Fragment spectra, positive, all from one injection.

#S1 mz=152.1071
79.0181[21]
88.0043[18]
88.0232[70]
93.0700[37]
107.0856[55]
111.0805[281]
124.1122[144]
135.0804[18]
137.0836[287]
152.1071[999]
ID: Composition C9H14NO+; not identified further. Observed at 221 s.
Fragment ions: 79.0181 = C5H3O+ loss of C4H11N | 93.0700 = C7H9+ loss of C2H5NO | 107.0856 = C8H11+ loss of CH3NO | 111.0805 = C7H11O+ loss of C2H3N | 124.1122 = C8H14N+ loss of CO | 135.0804 = C9H11O+ loss of NH3 | 137.0836 = C8H11NO+• | 152.1071 = C9H14NO+ (precursor)

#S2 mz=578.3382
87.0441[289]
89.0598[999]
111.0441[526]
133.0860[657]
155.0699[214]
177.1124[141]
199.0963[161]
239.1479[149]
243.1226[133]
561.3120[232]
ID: Likely formula C24H48O14 ([M+NH4]+, ion C24H52NO14+). Likely class: Organooxygen compounds. Observed at 229 s.
Fragment ions: 87.0441 = C4H7O2+ | 89.0598 = C4H9O2+ | 111.0441 = C6H7O2+ | 133.0860 = C6H13O3+ | 155.0699 = C8H11O3+ | 177.1124 = C8H17O4+ | 199.0963 = C10H15O4+ | 243.1226 = C12H19O5+ | 561.3120 = C24H49O14+ loss of NH3

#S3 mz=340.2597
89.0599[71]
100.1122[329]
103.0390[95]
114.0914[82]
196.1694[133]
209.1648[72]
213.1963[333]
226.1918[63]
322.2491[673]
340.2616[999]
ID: Likely formula C18H33N3O3 ([M+H]+, ion C18H34N3O3+). Observed at 235 s.
Structure candidates for C18H33N3O3 [M+H]+, most likely first: O=C1CCCCCNC(=O)CCCCC(=O)NCCCCCCN1 (in silico) (13%) | O=C1CCCCCNC(=O)CCCCCNC(=O)CCCCCN1 (9%) | something else (78%)
Fragment ions: 100.1122 = C6H14N+ | 103.0390 = C4H7O3+ | 114.0914 = C6H12NO+ | 196.1694 = C12H22NO+ loss of C6H12N2O2 | 209.1648 = C12H21N2O+ loss of C6H13NO2 | 213.1963 = C12H25N2O+ loss of C6H9NO2 | 226.1918 = C12H24N3O+ loss of C6H10O2 | 322.2491 = C18H32N3O2+ loss of H2O | 340.2616 = C18H34N3O3+ (precursor)

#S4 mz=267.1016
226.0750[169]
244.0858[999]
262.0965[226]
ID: No confident match or formula. Observed at 246 s.

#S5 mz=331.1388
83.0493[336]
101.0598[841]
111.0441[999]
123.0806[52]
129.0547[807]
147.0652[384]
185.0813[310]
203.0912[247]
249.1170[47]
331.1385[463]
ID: Tentative composition C15H23O8+. Observed at 289 s.
Fragment ions: 83.0493 = C5H7O+ | 101.0598 = C5H9O2+ | 111.0441 = C6H7O2+ | 123.0806 = C8H11O+ | 129.0547 = C6H9O3+ | 147.0652 = C6H11O4+ loss of C9H12O4 | 185.0813 = C9H13O4+ loss of C6H10O4 | 203.0912 = C9H15O5+ loss of C6H8O3 | 331.1385 = C15H23O8+ (precursor)

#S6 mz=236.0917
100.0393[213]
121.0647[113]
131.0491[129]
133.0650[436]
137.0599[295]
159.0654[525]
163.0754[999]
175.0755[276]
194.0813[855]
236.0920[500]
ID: Composition C12H14NO4+; not identified further. Observed at 292 s.
Fragment ions: 100.0393 = C4H6NO2+ loss of C8H8O2 | 121.0647 = C8H9O+ loss of C4H5NO3 | 131.0491 = C9H7O+ loss of C3H7NO3 | 133.0650 = C9H9O+ loss of C3H5NO3 | 137.0599 = C8H9O2+ loss of C4H5NO2 | 159.0654 = C7H11O4+ loss of C5H3N | 163.0754 = C10H11O2+ loss of C2H3NO2 | 175.0755 = C11H11O2+ loss of CH3NO2 | 194.0813 = C10H12NO3+ loss of C2H2O | 236.0920 = C12H14NO4+ (precursor)

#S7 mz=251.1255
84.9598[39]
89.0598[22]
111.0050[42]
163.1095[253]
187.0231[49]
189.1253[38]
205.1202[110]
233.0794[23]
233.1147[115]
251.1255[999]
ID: Likely formula C12H20O4 ([M+Na]+, ion C12H20NaO4+). Observed at 317 s.
Fragment ions: 89.0598 = C4H9O2+ loss of C8H11NaO2 | 111.0050 = C3H4NaO3+ loss of C9H16O | 163.1095 = C9H16NaO+ loss of C3H4O3 | 189.1253 = C11H18NaO+ loss of CH2O3 | 205.1202 = C11H18NaO2+ loss of CH2O2 | 233.1147 = C12H18NaO3+ loss of H2O | 251.1255 = C12H20NaO4+ (precursor)

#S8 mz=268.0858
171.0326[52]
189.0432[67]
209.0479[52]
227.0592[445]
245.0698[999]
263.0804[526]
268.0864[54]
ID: Unassigned. Observed at 320 s.

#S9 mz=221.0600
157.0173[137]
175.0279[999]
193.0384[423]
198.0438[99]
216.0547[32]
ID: Not annotated. Observed at 320 s.

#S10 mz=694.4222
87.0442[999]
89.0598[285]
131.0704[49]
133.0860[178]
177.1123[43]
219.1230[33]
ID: Likely formula C30H60O16 ([M+NH4]+, ion C30H64NO16+). Likely class: Organooxygen compounds. Observed at 328 s.
Structure candidates for C30H60O16 [M+NH4]+, most likely first: CC(=O)OCCOCCOCCOCCOCCOCCOCCOCCOCCOCCOCCOCCOCCOCCO (in silico) (18%) | something else (82%)
Fragment ions: 87.0442 = C4H7O2+ | 89.0598 = C4H9O2+ | 131.0704 = C6H11O3+ | 133.0860 = C6H13O3+ | 177.1123 = C8H17O4+

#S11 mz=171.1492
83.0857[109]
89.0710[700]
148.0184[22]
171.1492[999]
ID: Likely formula C9H18N2O ([M+H]+, ion C9H19N2O+). Observed at 335 s.
Structure candidates for C9H18N2O [M+H]+, most likely first: 2-amino-N-cyclohexylpropanamide, CC(N)C(=O)NC1CCCCC1 (8%) | 2-(methylamino)-N-(1-methylcyclopentyl)acetamide, CNCC(=O)NC1(C)CCCC1 (4%) | 1-Cyclohexyl-3-ethylurea, CCNC(=O)NC1CCCCC1 (4%) | something else (84%)
Fragment ions: 83.0857 = C6H11+ loss of C3H8N2O | 89.0710 = C3H9N2O+ loss of C6H10 | 171.1492 = C9H19N2O+ (precursor)

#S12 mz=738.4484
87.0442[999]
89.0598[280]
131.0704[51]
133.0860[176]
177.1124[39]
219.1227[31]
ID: Likely formula C32H64O17 ([M+NH4]+, ion C32H68NO17+). Likely class: Organooxygen compounds. Observed at 336 s.
Structure candidates for C32H64O17 [M+NH4]+, most likely first: CC(=O)OCCOCCOCCOCCOCCOCCOCCOCCOCCOCCOCCOCCOCCOCCOCCO (44%) | something else (56%)
Fragment ions: 87.0442 = C4H7O2+ | 89.0598 = C4H9O2+ | 131.0704 = C6H11O3+ | 133.0860 = C6H13O3+

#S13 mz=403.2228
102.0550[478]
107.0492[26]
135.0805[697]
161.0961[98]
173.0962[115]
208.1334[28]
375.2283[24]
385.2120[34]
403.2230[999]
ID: Likely formula C22H30N2O5 ([M+H]+, ion C22H31N2O5+). Likely class: Benzene and substituted derivatives. Observed at 336 s.
Structure candidates for C22H30N2O5 [M+H]+, most likely first: CC(C)(c1ccc(OCC(O)CN)cc1)c1ccc(OCC(O)CNC=O)cc1 (in silico) (12%) | something else (88%)
Fragment ions: 102.0550 = C4H8NO2+ | 135.0805 = C9H11O+ | 161.0961 = C11H13O+ | 173.0962 = C12H13O+ | 385.2120 = C22H29N2O4+ loss of H2O | 403.2230 = C22H31N2O5+ (precursor)

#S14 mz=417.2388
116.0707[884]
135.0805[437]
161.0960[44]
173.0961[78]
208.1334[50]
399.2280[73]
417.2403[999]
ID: Likely formula C23H32N2O5 ([M+H]+, ion C23H33N2O5+). Likely class: Benzene and substituted derivatives. Observed at 340 s.
Structure candidates for C23H32N2O5 [M+H]+, most likely first: CC(=O)NCC(O)COc1ccc(C(C)(C)c2ccc(OCC(O)CN)cc2)cc1 (in silico) (16%) | something else (84%)
Fragment ions: 116.0707 = C5H10NO2+ | 135.0805 = C9H11O+ | 161.0960 = C11H13O+ | 173.0961 = C12H13O+ | 208.1334 = C12H18NO2+ | 399.2280 = C23H31N2O4+ loss of H2O | 417.2403 = C23H33N2O5+ (precursor)

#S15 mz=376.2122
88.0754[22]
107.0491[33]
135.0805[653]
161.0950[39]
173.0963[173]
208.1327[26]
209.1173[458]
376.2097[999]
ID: Not annotated. Observed at 342 s.

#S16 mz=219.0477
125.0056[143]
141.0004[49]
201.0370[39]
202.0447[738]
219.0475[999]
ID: Composition C12H11O2S+; not identified further. Observed at 349 s.
Fragment ions: 125.0056 = C6H5OS+ loss of C6H6O | 141.0004 = C6H5O2S+ loss of C6H6 | 201.0370 = C12H9OS+ loss of H2O | 202.0447 = C12H10OS+• | 219.0475 = C12H11O2S+ (precursor)

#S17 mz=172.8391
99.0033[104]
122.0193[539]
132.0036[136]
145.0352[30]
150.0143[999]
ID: No confident match or formula. Observed at 363 s.

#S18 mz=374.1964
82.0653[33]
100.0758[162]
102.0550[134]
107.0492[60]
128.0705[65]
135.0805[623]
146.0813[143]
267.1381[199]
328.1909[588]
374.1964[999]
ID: Likely formula C21H27NO5 ([M+H]+, ion C21H28NO5+). Likely class: Benzene and substituted derivatives. Observed at 372 s.
Structure candidates for C21H27NO5 [M+H]+, most likely first: CC(NCC(O)COc1ccc(C(C)(C)c2ccc(O)cc2)cc1)C(=O)O (in silico) (13%) | something else (87%)
Fragment ions: 82.0653 = C5H8N+ | 100.0758 = C5H10NO+ | 102.0550 = C4H8NO2+ | 107.0492 = C7H7O+ | 128.0705 = C6H10NO2+ | 135.0805 = C9H11O+ | 146.0813 = C6H12NO3+ | 267.1381 = C18H19O2+ loss of C3H9NO3 | 328.1909 = C20H26NO3+ loss of CH2O2 | 374.1964 = C21H28NO5+ (precursor)

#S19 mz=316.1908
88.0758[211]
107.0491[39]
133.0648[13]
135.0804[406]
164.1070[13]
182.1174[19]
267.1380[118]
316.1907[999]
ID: Likely formula C19H25NO3 ([M+H]+, ion C19H26NO3+). Likely class: Benzene and substituted derivatives. Observed at 372 s.
Structure candidates for C19H25NO3 [M+H]+, most likely first: CNCC(O)COc1ccc(C(C)(C)c2ccc(O)cc2)cc1 (in silico) (21%) | something else (79%)
Fragment ions: 88.0758 = C4H10NO+ | 107.0491 = C7H7O+ | 135.0804 = C9H11O+ loss of C10H15NO2 | 182.1174 = C10H16NO2+ loss of C9H10O | 267.1380 = C18H19O2+ loss of CH7NO | 316.1907 = C19H26NO3+ (precursor)

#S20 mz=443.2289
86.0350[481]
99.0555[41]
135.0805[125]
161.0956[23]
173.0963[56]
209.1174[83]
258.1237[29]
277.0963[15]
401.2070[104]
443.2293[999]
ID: Likely formula C23H30N4O5 ([M+H]+, ion C23H31N4O5+). Observed at 373 s.
Fragment ions: 99.0555 = C4H7N2O+ | 135.0805 = C9H11O+ | 161.0956 = C11H13O+ | 173.0963 = C12H13O+ | 209.1174 = C12H17O3+ | 258.1237 = C14H16N3O2+ loss of C9H15NO3 | 401.2070 = C22H29N2O5+ loss of CH2N2 | 443.2293 = C23H31N4O5+ (precursor)

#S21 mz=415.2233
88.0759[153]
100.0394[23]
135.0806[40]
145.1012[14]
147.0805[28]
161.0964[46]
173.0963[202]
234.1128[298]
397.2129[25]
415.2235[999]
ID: Likely formula C23H30N2O5 ([M+H]+, ion C23H31N2O5+). Observed at 383 s.
Fragment ions: 88.0759 = C4H10NO+ | 100.0394 = C4H6NO2+ | 135.0806 = C9H11O+ | 145.1012 = C11H13+ | 147.0805 = C10H11O+ | 161.0964 = C11H13O+ | 173.0963 = C12H13O+ | 234.1128 = C13H16NO3+ loss of C10H15NO2 | 397.2129 = C23H29N2O4+ loss of H2O | 415.2235 = C23H31N2O5+ (precursor)

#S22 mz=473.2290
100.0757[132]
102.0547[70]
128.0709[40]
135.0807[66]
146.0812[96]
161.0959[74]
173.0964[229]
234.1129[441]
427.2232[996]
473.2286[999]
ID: Likely formula C25H32N2O7 ([M+H]+, ion C25H33N2O7+). Observed at 384 s.
Structure candidates for C25H32N2O7 [M+H]+, most likely first: CC(NCC(O)COc1ccc(C(C)(C)c2ccc(OCC3CNC(=O)O3)cc2)cc1)C(=O)O (in silico) (10%) | something else (90%)
Fragment ions: 100.0757 = C5H10NO+ | 102.0547 = C4H8NO2+ | 128.0709 = C6H10NO2+ | 135.0807 = C9H11O+ | 146.0812 = C6H12NO3+ | 161.0959 = C11H13O+ | 173.0964 = C12H13O+ | 234.1129 = C13H16NO3+ | 427.2232 = C24H31N2O5+ loss of CH2O2 | 473.2286 = C25H33N2O7+ (precursor)

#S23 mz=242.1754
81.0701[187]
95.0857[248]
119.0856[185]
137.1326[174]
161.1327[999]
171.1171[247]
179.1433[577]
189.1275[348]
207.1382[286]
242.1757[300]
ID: Composition C13H24NO3+; not identified further. Observed at 385 s.
Fragment ions: 81.0701 = C6H9+ loss of C7H15NO3 | 95.0857 = C7H11+ loss of C6H13NO3 | 119.0856 = C9H11+ loss of C4H13NO3 | 137.1326 = C10H17+ loss of C3H7NO3 | 161.1327 = C12H17+ loss of CH7NO3 | 171.1171 = C13H15+ loss of H9NO3 | 179.1433 = C12H19O+ loss of CH5NO2 | 189.1275 = C13H17O+ loss of 2 H2O + NH3 | 207.1382 = C13H19O2+ loss of H2O + NH3 | 242.1757 = C13H24NO3+ (precursor)

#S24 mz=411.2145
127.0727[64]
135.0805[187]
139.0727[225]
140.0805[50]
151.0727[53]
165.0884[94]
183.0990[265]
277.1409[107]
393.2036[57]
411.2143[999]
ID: Likely formula C21H26N6O3 ([M+H]+, ion C21H27N6O3+). Likely class: Benzene and substituted derivatives. Observed at 386 s.
Structure candidates for C21H26N6O3 [M+H]+, most likely first: CC(C)(c1ccc(O)cc1)c1ccc(OCC(O)CNc2nc(N)nc(N)n2)cc1 (in silico) (21%) | something else (79%)
Fragment ions: 135.0805 = C9H11O+ | 165.0884 = C6H9N6+ | 183.0990 = C6H11N6O+ | 277.1409 = C12H17N6O2+ loss of C9H10O | 393.2036 = C21H25N6O2+ loss of H2O | 411.2143 = C21H27N6O3+ (precursor)

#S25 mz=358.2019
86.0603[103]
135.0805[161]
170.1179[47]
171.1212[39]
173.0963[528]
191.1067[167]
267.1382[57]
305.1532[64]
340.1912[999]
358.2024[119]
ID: Composition C21H28NO4+; not identified further. Likely class: Benzene and substituted derivatives. Observed at 389 s.
Fragment ions: 86.0603 = C4H8NO+ | 135.0805 = C9H11O+ | 170.1179 = C9H16NO2+ loss of C12H12O2 | 173.0963 = C12H13O+ loss of C9H15NO3 | 191.1067 = C12H15O2+ loss of C9H13NO2 | 267.1382 = C18H19O2+ loss of C3H9NO2 | 305.1532 = C21H21O2+ loss of 2 H2O + NH3 | 340.1912 = C21H26NO3+ loss of H2O | 358.2024 = C21H28NO4+ (precursor)

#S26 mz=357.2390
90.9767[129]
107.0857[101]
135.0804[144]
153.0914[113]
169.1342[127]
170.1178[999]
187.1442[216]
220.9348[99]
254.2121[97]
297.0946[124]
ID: Likely formula C18H32N2O5 ([M+H]+, ion C18H33N2O5+). Observed at 390 s.
Structure candidates for C18H32N2O5 [M+H]+, most likely first: NC(=O)CCCCCCCC(=O)NC(=O)CCCCCCCC(=O)O (in silico) (19%) | something else (81%)
Fragment ions: 107.0857 = C8H11+ | 135.0804 = C9H11O+ | 153.0914 = C9H13O2+ | 169.1342 = C9H17N2O+ loss of C9H16O4 | 170.1178 = C9H16NO2+ loss of C9H17NO3 | 187.1442 = C9H19N2O2+ loss of C9H14O3 | 254.2121 = C15H28NO2+ loss of C3H5NO3

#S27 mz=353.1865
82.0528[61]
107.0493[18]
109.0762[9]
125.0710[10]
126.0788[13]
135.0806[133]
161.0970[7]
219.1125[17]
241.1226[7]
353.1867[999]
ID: Composition C21H25N2O3+; not identified further. Likely class: Benzene and substituted derivatives. Observed at 392 s.
Fragment ions: 107.0493 = C7H7O+ | 109.0762 = C6H9N2+ | 125.0710 = C6H9N2O+ | 135.0806 = C9H11O+ | 161.0970 = C11H13O+ loss of C10H12N2O2 | 219.1125 = C12H15N2O2+ loss of C9H10O | 241.1226 = C16H17O2+ loss of C5H8N2O | 353.1867 = C21H25N2O3+ (precursor)

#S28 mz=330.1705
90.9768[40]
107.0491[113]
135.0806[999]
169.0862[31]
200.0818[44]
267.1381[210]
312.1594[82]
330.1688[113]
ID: Composition C19H24NO4+; not identified further. Likely class: Benzene and substituted derivatives. Observed at 395 s.
Fragment ions: 107.0491 = C7H7O+ | 135.0806 = C9H11O+ loss of C10H13NO3 | 267.1381 = C18H19O2+ loss of CH5NO2 | 312.1594 = C19H22NO3+ loss of H2O | 330.1688 = C19H24NO4+ (precursor)

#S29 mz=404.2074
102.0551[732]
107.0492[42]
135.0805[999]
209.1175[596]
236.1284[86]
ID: Likely formula C22H29NO6 ([M+H]+, ion C22H30NO6+). Likely class: Benzene and substituted derivatives. Observed at 396 s.
Fragment ions: 102.0551 = C4H8NO2+ | 107.0492 = C7H7O+ | 135.0805 = C9H11O+ | 209.1175 = C12H17O3+ loss of C10H13NO3 | 236.1284 = C13H18NO3+ loss of C9H12O3

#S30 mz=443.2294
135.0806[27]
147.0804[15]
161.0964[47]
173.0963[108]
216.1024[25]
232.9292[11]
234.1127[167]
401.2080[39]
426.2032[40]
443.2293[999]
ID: Tentative composition C23H31N4O5+. Observed at 398 s.
Fragment ions: 135.0806 = C9H11O+ | 147.0804 = C10H11O+ | 161.0964 = C11H13O+ | 173.0963 = C12H13O+ | 216.1024 = C13H14NO2+ | 234.1127 = C13H16NO3+ | 401.2080 = C22H29N2O5+ loss of CH2N2 | 426.2032 = C23H28N3O5+ loss of NH3 | 443.2293 = C23H31N4O5+ (precursor)

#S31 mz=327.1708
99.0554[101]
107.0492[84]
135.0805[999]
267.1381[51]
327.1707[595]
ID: Likely formula C19H22N2O3 ([M+H]+, ion C19H23N2O3+). Likely class: Benzene and substituted derivatives. Observed at 400 s.
Structure candidates for C19H22N2O3 [M+H]+, most likely first: CC(C)(c1ccc(O)cc1)c1ccc(OCC2CN=C(N)O2)cc1 (in silico) (20%) | something else (80%)
Fragment ions: 99.0554 = C4H7N2O+ | 107.0492 = C7H7O+ | 135.0805 = C9H11O+ loss of C10H12N2O2 | 267.1381 = C18H19O2+ loss of CH4N2O | 327.1707 = C19H23N2O3+ (precursor)

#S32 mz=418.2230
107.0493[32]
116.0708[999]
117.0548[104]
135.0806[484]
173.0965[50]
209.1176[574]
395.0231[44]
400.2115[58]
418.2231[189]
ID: Composition C23H32NO6+; not identified further. Likely class: Benzene and substituted derivatives. Observed at 401 s.
Fragment ions: 116.0708 = C5H10NO2+ | 117.0548 = C5H9O3+ | 135.0806 = C9H11O+ | 173.0965 = C12H13O+ | 209.1176 = C12H17O3+ | 400.2115 = C23H30NO5+ loss of H2O | 418.2231 = C23H32NO6+ (precursor)

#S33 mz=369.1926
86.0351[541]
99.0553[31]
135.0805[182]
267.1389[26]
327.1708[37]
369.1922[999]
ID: Formula only (level 4): C20H24N4O3, [M+H]+. Observed at 402 s.
Fragment ions: 99.0553 = C4H7N2O+ | 135.0805 = C9H11O+ | 267.1389 = C18H19O2+ loss of C2H6N4O | 327.1708 = C19H23N2O3+ loss of CH2N2 | 369.1922 = C20H25N4O3+ (precursor)

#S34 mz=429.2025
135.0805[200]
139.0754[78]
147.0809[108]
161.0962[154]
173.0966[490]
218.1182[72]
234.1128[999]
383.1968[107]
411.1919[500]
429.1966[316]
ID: Likely formula C23H28N2O6 ([M+H]+, ion C23H29N2O6+). Observed at 405 s.
Structure candidates for C23H28N2O6 [M+H]+, most likely first: CC(C)(c1ccc(OCC(O)CNC=O)cc1)c1ccc(OCC2CNC(=O)O2)cc1 (in silico) (15%) | something else (85%)
Fragment ions: 135.0805 = C9H11O+ | 139.0754 = C8H11O2+ | 147.0809 = C10H11O+ | 161.0962 = C11H13O+ | 173.0966 = C12H13O+ | 218.1182 = C13H16NO2+ | 234.1128 = C13H16NO3+ loss of C10H13NO3 | 383.1968 = C22H27N2O4+ loss of CH2O2 | 411.1919 = C23H27N2O5+ loss of H2O

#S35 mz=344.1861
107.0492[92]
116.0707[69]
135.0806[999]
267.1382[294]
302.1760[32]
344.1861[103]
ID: Composition C20H26NO4+; not identified further. Likely class: Benzene and substituted derivatives. Observed at 407 s.
Fragment ions: 107.0492 = C7H7O+ | 116.0707 = C5H10NO2+ | 135.0806 = C9H11O+ | 267.1382 = C18H19O2+ loss of C2H7NO2 | 344.1861 = C20H26NO4+ (precursor)

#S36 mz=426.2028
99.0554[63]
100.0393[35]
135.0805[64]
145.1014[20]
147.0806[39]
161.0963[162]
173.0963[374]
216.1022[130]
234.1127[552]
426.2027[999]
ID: Composition C23H28N3O5+; not identified further. Observed at 409 s.
Fragment ions: 99.0554 = C4H7N2O+ | 100.0393 = C4H6NO2+ | 135.0805 = C9H11O+ | 147.0806 = C10H11O+ | 161.0963 = C11H13O+ | 173.0963 = C12H13O+ | 216.1022 = C13H14NO2+ | 234.1127 = C13H16NO3+ loss of C10H12N2O2 | 426.2027 = C23H28N3O5+ (precursor)

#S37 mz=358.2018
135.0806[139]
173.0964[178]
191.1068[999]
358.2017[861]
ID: [M+NH4]+, C21H24O4, CC(C)(c1ccc(OCC2CO2)cc1)c1ccc(OCC2CO2)cc1, Bisphenol A diglycidyl ether [level 2]. (Benzenoids > Benzene and substituted derivatives). Observed at 411 s.
Fragment ions: 135.0806 = C9H11O+ | 173.0964 = C12H13O+ loss of C9H15NO3 | 191.1068 = C12H15O2+ (*C(C)(C)c1ccc(OCC2CO2)cc1) | 358.2017 = C21H28NO4+ (precursor)

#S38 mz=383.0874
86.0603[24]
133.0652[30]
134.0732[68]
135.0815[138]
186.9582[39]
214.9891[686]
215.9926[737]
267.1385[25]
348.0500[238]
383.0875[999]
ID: No confident match or formula. Observed at 415 s.

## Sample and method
Mass spectrometer: Q Exactive
Run type: blank
Data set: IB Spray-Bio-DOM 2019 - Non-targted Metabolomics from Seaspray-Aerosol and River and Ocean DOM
